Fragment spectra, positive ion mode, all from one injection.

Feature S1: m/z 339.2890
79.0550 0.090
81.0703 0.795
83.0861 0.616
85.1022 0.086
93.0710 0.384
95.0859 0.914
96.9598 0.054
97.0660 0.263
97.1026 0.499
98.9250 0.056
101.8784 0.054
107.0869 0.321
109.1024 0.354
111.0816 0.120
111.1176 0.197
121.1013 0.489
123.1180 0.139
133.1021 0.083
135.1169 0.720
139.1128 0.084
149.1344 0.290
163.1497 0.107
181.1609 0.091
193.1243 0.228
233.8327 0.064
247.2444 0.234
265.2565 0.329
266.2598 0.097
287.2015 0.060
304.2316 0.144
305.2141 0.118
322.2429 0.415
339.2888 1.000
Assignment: Ion formula C21H39O3+; adduct and structure open. Another ion of the same compound would help confirm this. Confidence 0.98. Retention time: 10 s.
Fragment ions: 339.2888 = C21H39O3+ (precursor); 139.1128 = C9H15O+; 135.1169 = C10H15+; 123.1180 = C9H15+; 111.1176 = C8H15+; 111.0816 = C7H11O+; 97.0660 = C6H9O+; 95.0859 = C7H11+; 93.0710 = C7H9+; 85.1022 = C6H13+; 83.0861 = C6H11+; 81.0703 = C6H9+; 79.0550 = C6H7+

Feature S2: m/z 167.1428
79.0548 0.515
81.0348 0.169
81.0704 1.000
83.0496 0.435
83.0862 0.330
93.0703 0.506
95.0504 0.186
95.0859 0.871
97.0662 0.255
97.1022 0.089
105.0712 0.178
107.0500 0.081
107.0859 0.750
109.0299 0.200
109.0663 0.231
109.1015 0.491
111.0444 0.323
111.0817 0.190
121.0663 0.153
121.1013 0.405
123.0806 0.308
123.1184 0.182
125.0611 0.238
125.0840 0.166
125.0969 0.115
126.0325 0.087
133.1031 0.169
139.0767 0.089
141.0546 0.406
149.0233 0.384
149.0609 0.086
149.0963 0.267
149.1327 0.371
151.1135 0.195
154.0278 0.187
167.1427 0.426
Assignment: Ion formula C11H19O+; adduct and structure open. Confidence 1.00. Retention time: 15 s.
Fragment ions: 167.1427 = C11H19O+ (precursor); 149.1327 = C11H17+ (H2O lost); 125.0969 = C8H13O+ (C3H6 lost); 123.0806 = C8H11O+ (C3H8 lost); 109.1015 = C8H13+ (C3H6O lost); 107.0859 = C8H11+ (C3H8O lost); 97.1022 = C7H13+ (C4H6O lost); 95.0859 = C7H11+ (C4H8O lost); 93.0703 = C7H9+ (C4H10O lost); 83.0862 = C6H11+ (C5H8O lost); 83.0496 = C5H7O+ (C6H12 lost); 81.0704 = C6H9+ (C5H10O lost); 79.0548 = C6H7+ (C5H12O lost)

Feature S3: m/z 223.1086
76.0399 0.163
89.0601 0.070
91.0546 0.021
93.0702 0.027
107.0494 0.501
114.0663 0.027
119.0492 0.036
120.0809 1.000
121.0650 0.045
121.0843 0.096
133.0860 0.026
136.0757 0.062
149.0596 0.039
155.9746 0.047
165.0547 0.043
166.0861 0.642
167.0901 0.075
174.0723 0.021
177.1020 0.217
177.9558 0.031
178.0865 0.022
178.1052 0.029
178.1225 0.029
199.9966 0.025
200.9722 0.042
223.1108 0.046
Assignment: [M+H]+ of C11H14N2O3. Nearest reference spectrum Glycyl-L-phenylalanine, NCC(=O)NC(Cc1ccccc1)C(=O)O; the fit is partial, so an isomer is as likely. Compound class: Organic acids and derivatives / Carboxylic acids and derivatives. Retention time: 66 s.
Fragment ions: 223.1108 = C11H15N2O3+ (precursor); 178.0865 = C10H12NO2+ (CH3NO lost); 177.1020 = C10H13N2O+ (CH2O2 lost); 166.0861 = C9H12NO2+ (C2H3NO lost); 165.0547 = C9H9O3+ (C2H6N2 lost); 149.0596 = C9H9O2+ (C2H6N2O lost); 121.0650 = C8H9O+ (C3H6N2O2 lost); 120.0809 = C8H10N+ (C3H5NO3 lost); 119.0492 = C8H7O+ (C3H8N2O2 lost); 107.0494 = C7H7O+ (C4H8N2O2 lost); 93.0702 = C7H9+ (C4H6N2O3 lost); 91.0546 = C7H7+ (C4H8N2O3 lost)

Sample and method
Source: Homo sapiens
Acquired on: Q Exactive
Preparation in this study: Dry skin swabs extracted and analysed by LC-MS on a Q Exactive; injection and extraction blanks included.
Sample metadata: time: 14 days since placement; clinical group: post rupture; material: skin swab, left hip (dry swab)
Dataset: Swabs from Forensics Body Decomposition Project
Tags: Corpse, Swab, Decomposition
